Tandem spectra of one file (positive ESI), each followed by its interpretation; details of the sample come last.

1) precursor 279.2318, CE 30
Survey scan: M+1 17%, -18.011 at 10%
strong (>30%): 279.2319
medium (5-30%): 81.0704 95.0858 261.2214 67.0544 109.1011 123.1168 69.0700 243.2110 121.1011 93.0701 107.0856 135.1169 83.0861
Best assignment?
Composition C18H31O2+; not identified further. Possibly formed in the source. (p = 1.00). RT = 13.6 min.
Peak assignments: 279.2319 C18H31O2+ (precursor); 261.2214 C18H29O+ loss of H2O; 243.2110 C18H27+ loss of 2 H2O; 135.1169 C10H15+ loss of C8H16O2; 123.1168 C9H15+ loss of C9H16O2; 121.1011 C9H13+ loss of C9H18O2; 109.1011 C8H13+ loss of C10H18O2; 107.0856 C8H11+ loss of C10H20O2; 95.0858 C7H11+ loss of C11H20O2; 93.0701 C7H9+ loss of C11H22O2; 83.0861 C6H11+ loss of C12H20O2; 81.0704 C6H9+ loss of C12H22O2; 69.0700 C5H9+; 67.0544 C5H7+

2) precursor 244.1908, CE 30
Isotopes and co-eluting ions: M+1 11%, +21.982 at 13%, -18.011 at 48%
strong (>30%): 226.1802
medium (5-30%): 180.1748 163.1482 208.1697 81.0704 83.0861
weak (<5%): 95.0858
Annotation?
Composition C13H26NO3+; not identified further. Likely class: Fatty Acyls. (p = 1.00). RT = 13.6 min.
Peak assignments: 226.1802 C13H24NO2+ loss of H2O; 208.1697 C13H22NO+ loss of 2 H2O; 180.1748 C12H22N+ loss of CH2O2 + H2O; 163.1482 C12H19+ loss of CH7NO3; 95.0858 C7H11+ loss of C6H15NO3; 83.0861 C6H11+ loss of C7H15NO3; 81.0704 C6H9+ loss of C7H17NO3

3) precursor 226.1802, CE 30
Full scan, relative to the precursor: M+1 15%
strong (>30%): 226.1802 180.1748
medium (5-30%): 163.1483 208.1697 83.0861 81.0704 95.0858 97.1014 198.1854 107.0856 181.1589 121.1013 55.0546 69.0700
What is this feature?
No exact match. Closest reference: FA 13:1;O2 ([M+H-H2O]+ 227.1642), shifted by -0.9840 (+HN -O). That gives C13H24NO2+. Suggests O replaced by NH (such as acid to amide). The link is tentative. Possibly an in-source product of scan 2. RT = 13.6 min.
Peak assignments: 226.1802 C13H24NO2+ (precursor); 181.1589 C12H21O+ loss of CH3NO; 180.1748 C12H22N+ loss of CH2O2; 163.1483 C12H19+ loss of CH5NO2; 121.1013 C9H13+ loss of C4H11NO2; 107.0856 C8H11+ loss of C5H13NO2; 97.1014 C7H13+ loss of C6H11NO2; 95.0858 C7H11+ loss of C6H13NO2; 83.0861 C6H11+ loss of C7H13NO2; 81.0704 C6H9+ loss of C7H15NO2; 69.0700 C5H9+ loss of C8H15NO2; 55.0546 C4H7+ loss of C9H17NO2

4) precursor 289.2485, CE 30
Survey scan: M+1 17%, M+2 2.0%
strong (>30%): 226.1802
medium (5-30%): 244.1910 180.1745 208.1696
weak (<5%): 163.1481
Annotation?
Ion formula probably C15H33N2O3+. (p = 0.61). RT = 13.6 min.
Peak assignments: 244.1910 C13H26NO3+ loss of C2H7N; 226.1802 C13H24NO2+ loss of C2H9NO; 208.1696 C13H22NO+ loss of C2H11NO2; 180.1745 C12H22N+ loss of C3H11NO3; 163.1481 C12H19+ loss of C3H14N2O3

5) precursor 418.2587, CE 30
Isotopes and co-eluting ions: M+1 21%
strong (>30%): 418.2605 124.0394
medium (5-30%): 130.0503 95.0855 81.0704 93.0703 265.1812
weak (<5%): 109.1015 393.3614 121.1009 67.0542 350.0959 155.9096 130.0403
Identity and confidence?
Precursor ion composition C24H36NO5+; no structure assigned. RT = 13.6 min.
Peak assignments: 418.2605 C24H36NO5+ (precursor); 130.0503 C5H8NO3+; 124.0394 C6H6NO2+; 121.1009 C9H13+; 109.1015 C8H13+; 95.0855 C7H11+; 93.0703 C7H9+; 81.0704 C6H9+; 67.0542 C5H7+

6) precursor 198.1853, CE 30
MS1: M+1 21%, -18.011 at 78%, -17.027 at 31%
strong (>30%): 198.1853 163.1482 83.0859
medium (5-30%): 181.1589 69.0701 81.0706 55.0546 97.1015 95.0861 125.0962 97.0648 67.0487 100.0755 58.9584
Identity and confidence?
Composition C12H24NO+; not identified further. (p = 1.00). RT = 13.7 min.
Peak assignments: 198.1853 C12H24NO+ (precursor); 181.1589 C12H21O+ loss of NH3; 163.1482 C12H19+ loss of H2O + NH3; 125.0962 C8H13O+ loss of C4H11N; 100.0755 C5H10NO+ loss of C7H14; 97.1015 C7H13+ loss of C5H11NO; 97.0648 C6H9O+ loss of C6H15N; 95.0861 C7H11+ loss of C5H13NO; 83.0859 C6H11+ loss of C6H13NO; 81.0706 C6H9+ loss of C6H15NO; 69.0701 C5H9+ loss of C7H15NO; 55.0546 C4H7+ loss of C8H17NO

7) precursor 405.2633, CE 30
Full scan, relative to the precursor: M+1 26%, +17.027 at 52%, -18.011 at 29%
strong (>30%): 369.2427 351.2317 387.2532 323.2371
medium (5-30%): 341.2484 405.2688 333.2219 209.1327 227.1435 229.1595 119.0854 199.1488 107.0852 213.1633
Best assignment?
[M+H]+ of C24H36O5. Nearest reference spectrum 3a-7,12-diketo-cholanic-acid, C12(C)C(=O)CC3C(C(=O)CC4CC(O)CCC43C)C1CCC2C(C)CCC(=O)O; the fit is partial, so an isomer is as likely. Ambiguous: CC(CCC(=O)O)C1CCC2C3C(=O)C(=O)C4CC(O)CCC4(C)C3CCC12C fits too. RT = 13.7 min.
Peak assignments: 387.2532 C24H35O4+ loss of H2O; 369.2427 C24H33O3+ loss of 2 H2O; 351.2317 C24H31O2+ loss of 3 H2O; 341.2484 C23H33O2+ loss of CH2O2 + H2O; 333.2219 C24H29O+ loss of H8O4; 323.2371 C23H31O+ loss of CH6O4; 199.1488 C15H19+

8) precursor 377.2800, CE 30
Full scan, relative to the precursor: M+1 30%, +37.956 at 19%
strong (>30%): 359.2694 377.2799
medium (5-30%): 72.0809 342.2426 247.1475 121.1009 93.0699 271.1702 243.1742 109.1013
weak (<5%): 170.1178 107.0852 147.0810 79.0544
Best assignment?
Composition C22H37N2O3+; not identified further. (p = 1.00). RT = 13.7 min.
Peak assignments: 377.2799 C22H37N2O3+ (precursor); 359.2694 C22H35N2O2+ loss of H2O; 342.2426 C22H32NO2+ loss of H2O + NH3; 243.1742 C17H23O+ loss of C5H14N2O2; 170.1178 C9H16NO2+; 147.0810 C10H11O+; 121.1009 C9H13+; 109.1013 C8H13+; 107.0852 C8H11+; 93.0699 C7H9+; 79.0544 C6H7+; 72.0809 C4H10N+

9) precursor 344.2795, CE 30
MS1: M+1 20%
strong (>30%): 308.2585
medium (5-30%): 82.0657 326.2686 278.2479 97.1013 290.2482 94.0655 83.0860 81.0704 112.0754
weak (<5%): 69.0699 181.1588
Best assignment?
Composition C19H38NO4+; not identified further. (p = 0.98). RT = 13.7 min.
Peak assignments: 326.2686 C19H36NO3+ loss of H2O; 308.2585 C19H34NO2+ loss of 2 H2O; 290.2482 C19H32NO+ loss of 3 H2O; 278.2479 C18H32NO+ loss of CH6O3; 181.1588 C12H21O+ loss of C7H17NO3; 112.0754 C6H10NO+; 97.1013 C7H13+; 94.0655 C6H8N+; 83.0860 C6H11+; 82.0657 C5H8N+; 81.0704 C6H9+; 69.0699 C5H9+

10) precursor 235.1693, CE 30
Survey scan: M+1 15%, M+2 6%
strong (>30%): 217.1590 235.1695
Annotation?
Composition C15H23O2+; not identified further. (p = 1.00). RT = 13.7 min.
Peak assignments: 235.1695 C15H23O2+ (precursor); 217.1590 C15H21O+ loss of H2O

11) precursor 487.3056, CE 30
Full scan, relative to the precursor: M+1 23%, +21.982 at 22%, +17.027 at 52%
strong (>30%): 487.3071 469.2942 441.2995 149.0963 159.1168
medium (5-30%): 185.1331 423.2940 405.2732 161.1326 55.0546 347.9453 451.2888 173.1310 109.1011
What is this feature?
Composition C29H43O6+; not identified further. (p = 0.98). RT = 13.7 min.
Peak assignments: 487.3071 C29H43O6+ (precursor); 469.2942 C29H41O5+ loss of H2O; 441.2995 C28H41O4+ loss of CH2O2; 185.1331 C14H17+; 161.1326 C12H17+; 159.1168 C12H15+; 149.0963 C10H13O+; 109.1011 C8H13+; 55.0546 C4H7+

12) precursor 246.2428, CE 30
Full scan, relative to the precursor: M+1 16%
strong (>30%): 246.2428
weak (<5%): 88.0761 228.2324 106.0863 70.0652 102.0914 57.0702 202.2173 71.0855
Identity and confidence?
Composition C14H32NO2+; not identified further. (p = 1.00). RT = 13.8 min.
Peak assignments: 246.2428 C14H32NO2+ (precursor); 228.2324 C14H30NO+ loss of H2O; 202.2173 C12H28NO+ loss of C2H4O; 71.0855 C5H11+ loss of C9H21NO2; 57.0702 C4H9+ loss of C10H23NO2

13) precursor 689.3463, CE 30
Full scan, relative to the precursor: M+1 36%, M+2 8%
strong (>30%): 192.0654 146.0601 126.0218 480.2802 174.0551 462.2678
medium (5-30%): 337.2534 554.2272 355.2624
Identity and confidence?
Not annotated. RT = 13.8 min

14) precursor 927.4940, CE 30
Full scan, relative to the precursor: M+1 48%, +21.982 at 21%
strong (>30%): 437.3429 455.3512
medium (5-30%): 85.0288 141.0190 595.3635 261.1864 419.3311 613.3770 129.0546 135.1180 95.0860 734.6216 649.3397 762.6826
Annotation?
Ion C47H75O18+, likely [M+H]+ of C47H74O18; structure open. Likely class: Prenol lipids. (p = 0.93). RT = 13.8 min.
Peak assignments: 595.3635 C36H51O7+; 455.3512 C30H47O3+; 437.3429 C30H45O2+; 419.3311 C30H43O+; 141.0190 C6H5O4+; 129.0546 C6H9O3+; 95.0860 C7H11+; 85.0288 C4H5O2+

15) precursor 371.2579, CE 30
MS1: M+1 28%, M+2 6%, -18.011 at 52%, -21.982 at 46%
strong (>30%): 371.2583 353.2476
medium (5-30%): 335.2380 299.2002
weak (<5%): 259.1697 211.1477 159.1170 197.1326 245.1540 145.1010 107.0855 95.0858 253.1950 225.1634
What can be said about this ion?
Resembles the [M+H-2H2O]+ spectrum of Cygnocholic acid (CC(CCC(=O)O)C1CC(O)C2C3C(O)CC4CC(O)CCC4(C)C3CCC12C, m/z 373.2737); the precursor differs by -H2. Ion formula C24H35O3+. The scaffold is a hypothesis. RT = 13.8 min.
Peak assignments: 371.2583 C24H35O3+ (precursor); 353.2476 C24H33O2+ loss of H2O; 335.2380 C24H31O+ loss of 2 H2O; 299.2002 C20H27O2+ loss of C4H8O; 259.1697 C17H23O2+ loss of C7H12O; 253.1950 C19H25+ loss of C5H10O3; 245.1540 C16H21O2+ loss of C8H14O; 225.1634 C17H21+ loss of C7H14O3; 211.1477 C16H19+ loss of C8H16O3; 197.1326 C15H17+ loss of C9H18O3; 159.1170 C12H15+; 145.1010 C11H13+; 107.0855 C8H11+; 95.0858 C7H11+

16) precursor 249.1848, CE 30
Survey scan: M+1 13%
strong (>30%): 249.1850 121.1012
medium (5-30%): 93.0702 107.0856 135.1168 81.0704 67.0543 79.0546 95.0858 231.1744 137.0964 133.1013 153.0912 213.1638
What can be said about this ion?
Composition C16H25O2+; not identified further. (p = 1.00). RT = 13.8 min.
Peak assignments: 249.1850 C16H25O2+ (precursor); 231.1744 C16H23O+ loss of H2O; 213.1638 C16H21+ loss of 2 H2O; 153.0912 C9H13O2+ loss of C7H12; 137.0964 C9H13O+ loss of C7H12O; 135.1168 C10H15+ loss of C6H10O2; 133.1013 C10H13+ loss of C6H12O2; 121.1012 C9H13+ loss of C7H12O2; 107.0856 C8H11+ loss of C8H14O2; 95.0858 C7H11+ loss of C9H14O2; 93.0702 C7H9+ loss of C9H16O2; 81.0704 C6H9+ loss of C10H16O2; 79.0546 C6H7+ loss of C10H18O2; 67.0543 C5H7+ loss of C11H18O2

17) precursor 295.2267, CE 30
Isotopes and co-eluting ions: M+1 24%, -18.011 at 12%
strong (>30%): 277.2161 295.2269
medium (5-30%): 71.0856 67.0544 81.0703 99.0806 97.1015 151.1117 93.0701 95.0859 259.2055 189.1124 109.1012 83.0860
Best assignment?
Composition C18H31O3+; not identified further. (p = 0.99). RT = 13.8 min.
Peak assignments: 295.2269 C18H31O3+ (precursor); 277.2161 C18H29O2+ loss of H2O; 259.2055 C18H27O+ loss of 2 H2O; 151.1117 C10H15O+ loss of C8H16O2; 109.1012 C8H13+ loss of C10H18O3; 99.0806 C6H11O+ loss of C12H20O2; 97.1015 C7H13+ loss of C11H18O3; 95.0859 C7H11+; 93.0701 C7H9+; 83.0860 C6H11+; 81.0703 C6H9+; 71.0856 C5H11+; 67.0544 C5H7+

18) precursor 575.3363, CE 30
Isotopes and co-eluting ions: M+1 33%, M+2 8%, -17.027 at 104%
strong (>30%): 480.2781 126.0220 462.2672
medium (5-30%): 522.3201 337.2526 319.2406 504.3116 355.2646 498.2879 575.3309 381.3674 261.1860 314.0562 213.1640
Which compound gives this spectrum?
Ion C28H51N2O8S+, likely [M+NH4]+ of C28H47NO8S; structure open. Likely class: Steroids and steroid derivatives. (p = 0.97). RT = 13.8 min.
Peak assignments: 575.3309 C28H51N2O8S+ (precursor); 498.2879 C26H44NO6S+ loss of C2H7NO2; 480.2781 C26H42NO5S+ loss of C2H9NO3; 462.2672 C26H40NO4S+ loss of C2H11NO4; 337.2526 C16H37N2O3S+; 319.2406 C16H35N2O2S+; 261.1860 C17H25O2+; 213.1640 C16H21+; 126.0220 C2H8NO3S+

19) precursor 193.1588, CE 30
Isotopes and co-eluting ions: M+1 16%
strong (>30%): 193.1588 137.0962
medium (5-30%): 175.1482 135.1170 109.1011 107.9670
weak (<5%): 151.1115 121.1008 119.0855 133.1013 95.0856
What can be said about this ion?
Level 3: related to the [M+H]+ ion of Cashmeran, CC1C(C)(C)C2=C(C(=O)CCC2)C1(C)C, with -CH2 (-14.0157 Da). That gives C13H20O ([M+H]+). Suggests one CH2 fewer (demethylated form or lower homolog). The scaffold is a hypothesis. RT = 13.8 min.
Peak assignments: 193.1588 C13H21O+ (precursor); 175.1482 C13H19+ loss of H2O; 151.1115 C10H15O+ loss of C3H6; 137.0962 C9H13O+ loss of C4H8; 135.1170 C10H15+ loss of C3H6O; 133.1013 C10H13+ loss of C3H8O; 121.1008 C9H13+ loss of C4H8O; 119.0855 C9H11+ loss of C4H10O; 109.1011 C8H13+ loss of C5H8O; 95.0856 C7H11+ loss of C6H10O

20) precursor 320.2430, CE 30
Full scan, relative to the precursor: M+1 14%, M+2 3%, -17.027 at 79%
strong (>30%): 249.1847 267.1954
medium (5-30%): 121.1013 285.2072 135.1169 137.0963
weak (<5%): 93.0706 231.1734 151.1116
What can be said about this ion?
Ion C16H34NO5+, likely [M+NH4]+ of C16H30O5; structure open. (p = 0.97). RT = 13.8 min.
Peak assignments: 285.2072 C16H29O4+ loss of H2O + NH3; 267.1954 C16H27O3+ loss of 2 H2O + NH3; 249.1847 C16H25O2+ loss of H9NO3; 151.1116 C10H15O+ loss of C6H19NO4; 137.0963 C9H13O+ loss of C7H21NO4; 135.1169 C10H15+ loss of C6H19NO5; 121.1013 C9H13+ loss of C7H21NO5; 93.0706 C7H9+

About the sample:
Mass spectrometer: Thermo Q Exactive Orbitrap
Run type: pooled QC
This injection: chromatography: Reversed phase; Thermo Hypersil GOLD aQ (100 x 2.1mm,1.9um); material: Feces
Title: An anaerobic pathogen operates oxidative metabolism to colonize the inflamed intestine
